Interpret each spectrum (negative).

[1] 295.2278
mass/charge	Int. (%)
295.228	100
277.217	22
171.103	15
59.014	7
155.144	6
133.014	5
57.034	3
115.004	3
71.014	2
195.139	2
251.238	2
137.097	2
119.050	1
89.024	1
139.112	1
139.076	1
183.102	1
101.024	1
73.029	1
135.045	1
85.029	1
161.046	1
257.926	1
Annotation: Ion formula C18H31O3-; adduct and structure open. Likely class: Fatty Acyls. Confidence 1.00. Collision energy 27.5.
Peaks: 57.034 C3H5O-; 59.014 C2H3O2-; 71.014 C3H3O2-; 89.024 C3H5O3-; 101.024 C4H5O3-; 119.050 C8H7O-; 139.076 C8H11O2-; 155.144 C10H19O-; 171.103 C9H15O3-; 195.139 C12H19O2-; 251.238 C17H31O-; 277.217 C18H29O2-; 295.228 precursor

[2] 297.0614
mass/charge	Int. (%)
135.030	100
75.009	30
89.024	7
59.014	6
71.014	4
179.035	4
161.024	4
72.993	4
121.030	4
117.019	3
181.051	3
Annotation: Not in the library, but it fragments like 2-[(E)-3-(3,4-dihydroxyphenyl)prop-2-enoyl]oxy-3,4-dihydroxy-2-methylbutanoic acid (CC(OC(=O)C=Cc1ccc(O)c(O)c1)(C(=O)O)C(O)CO) offset by -14.0157 = -CH2. Ion C13H13O8-, neutral C13H14O8. Likely change: one CH2 fewer (demethylated form or lower homolog). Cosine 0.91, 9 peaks. Collision energy 27.5.
Peaks: 59.014 C2H3O2-; 71.014 C3H3O2-; 72.993 C2HO3-; 75.009 C2H3O3-; 89.024 C3H5O3-; 121.030 C7H5O2-; 135.030 C4H7O5-; 161.024 C9H5O3-; 179.035 C9H7O4-

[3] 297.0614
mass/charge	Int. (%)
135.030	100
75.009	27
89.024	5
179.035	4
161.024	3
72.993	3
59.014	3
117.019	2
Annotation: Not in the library, but it fragments like 2-[(E)-3-(3,4-dihydroxyphenyl)prop-2-enoyl]oxy-3,4-dihydroxy-2-methylbutanoic acid (CC(OC(=O)C=Cc1ccc(O)c(O)c1)(C(=O)O)C(O)CO) offset by -14.0157 = -CH2. That gives C13H14O8 ([M-H]-). Reads as one CH2 fewer (demethylated form or lower homolog). The link is tentative. Collision energy 27.5.
Peaks: 59.014 C2H3O2-; 72.993 C2HO3-; 75.009 C2H3O3-; 89.024 C3H5O3-; 135.030 C4H7O5-; 161.024 C9H5O3-; 179.035 C9H7O4-

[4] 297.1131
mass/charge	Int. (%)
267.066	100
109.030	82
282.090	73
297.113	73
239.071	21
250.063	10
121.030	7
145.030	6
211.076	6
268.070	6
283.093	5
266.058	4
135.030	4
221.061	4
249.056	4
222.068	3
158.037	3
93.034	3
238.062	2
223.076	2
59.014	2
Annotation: C18H17O4-; most likely C18H18O4 as [M-H]-. No structure assigned. Confidence 0.99. Collision energy 27.5.
Structure candidates for C18H18O4 [M-H]-, most likely first: COc1cc(C=CC=Cc2ccc(O)c(OC)c2)ccc1O 0.44; COc1ccc(C=CC=Cc2ccc(OC)c(O)c2)cc1O (in silico) 0.04; not listed 0.52
Peaks: 109.030 C6H5O2-; 121.030 C7H5O2-; 145.030 C9H5O2-; 211.076 C14H11O2-; 221.061 C15H9O2-; 239.071 C15H11O3-; 250.063 C16H10O3-•; 267.066 C16H11O4-; 282.090 C17H14O4-•; 297.113 precursor

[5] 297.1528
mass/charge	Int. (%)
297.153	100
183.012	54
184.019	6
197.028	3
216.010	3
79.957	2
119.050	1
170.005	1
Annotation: C16H25O3S-; most likely C16H26O3S as [M-H]-. No structure assigned. Likely class: Benzene and substituted derivatives. Confidence 1.00. Collision energy 27.5.
Structure candidates for C16H26O3S [M-H]-, most likely first: 4-decan-3-ylbenzenesulfonic acid, CCCCCCCC(CC)c1ccc(S(=O)(=O)O)cc1 0.19; 4-decan-2-ylbenzenesulfonic acid, CCCCCCCCC(C)c1ccc(S(=O)(=O)O)cc1 0.07; 4-decylbenzenesulfonic acid, CCCCCCCCCCc1ccc(S(=O)(=O)O)cc1 0.05; 4-decan-5-ylbenzenesulfonic acid, CCCCCC(CCCC)c1ccc(S(=O)(=O)O)cc1 0.04; C10-LAS, CCCCCCC(CCC)c1ccc(S(=O)(=O)O)cc1 0.04; not listed 0.61
Peaks: 183.012 C8H7O3S-; 197.028 C9H9O3S-; 297.153 precursor

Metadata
Species named by the depositors: Adiantum capillus-veneris
Acquired on: Q Exactive
Project: Reference metabolome of Adiantum capillus-veneris, several tissues, redundant spectra removed
